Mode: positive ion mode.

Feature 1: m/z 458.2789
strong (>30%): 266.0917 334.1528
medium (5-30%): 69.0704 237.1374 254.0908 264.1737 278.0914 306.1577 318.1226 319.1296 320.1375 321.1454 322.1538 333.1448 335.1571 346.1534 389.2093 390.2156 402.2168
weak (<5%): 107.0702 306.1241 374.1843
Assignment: C29H36N3O2+; most likely C29H35N3O2 as [M+H]+. No structure assigned. Class: Indoles and derivatives. Observed at 613 s.
Chance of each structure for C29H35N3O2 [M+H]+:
  C=CC(C)(C)c1[nH]c2c(CC=C(C)C)cc(CC=C(C)C)cc2c1C=c1nc(O)c(=C)[nH]c1=O (0.09)
  C=CC(C)(C)c1[nH]c2ccc(CC=C(C)C)c(CC=C(C)C)c2c1C=c1nc(O)c(=C)[nH]c1=O (0.03)
  not listed (0.88)

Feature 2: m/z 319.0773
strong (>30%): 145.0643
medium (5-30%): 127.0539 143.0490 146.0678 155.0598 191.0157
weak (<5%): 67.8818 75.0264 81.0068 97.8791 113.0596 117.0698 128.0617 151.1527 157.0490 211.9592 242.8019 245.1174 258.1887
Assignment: C20H15O2S+; most likely C20H14O2S as [M+H]+. No structure assigned. Class: Naphthalenes. Observed at 593 s.
Chance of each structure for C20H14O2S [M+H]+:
  2-naphthalen-2-ylsulfonylnaphthalene, O=S(=O)(c1ccc2ccccc2c1)c1ccc2ccccc2c1 (0.18)
  1-naphthalen-1-ylsulfonylnaphthalene, O=S(=O)(c1cccc2ccccc12)c1cccc2ccccc12 (0.15)
  2-naphthalen-1-ylsulfonylnaphthalene, O=S(=O)(c1ccc2ccccc2c1)c1cccc2ccccc12 (0.10)
  not listed (0.57)

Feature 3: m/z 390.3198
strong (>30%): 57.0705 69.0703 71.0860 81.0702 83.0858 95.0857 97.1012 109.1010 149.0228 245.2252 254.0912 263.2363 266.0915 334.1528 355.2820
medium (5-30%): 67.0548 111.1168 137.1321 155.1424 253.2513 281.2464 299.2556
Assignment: C21H44NO5+; most likely C21H40O5 as [M+NH4]+. No structure assigned. Observed at 599 s.

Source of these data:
The study covers: Bacteria, Fungi
MS platform: Q Exactive Plus
Sample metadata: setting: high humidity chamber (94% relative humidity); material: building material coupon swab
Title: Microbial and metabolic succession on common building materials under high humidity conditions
Tags: metabolomics, built environment
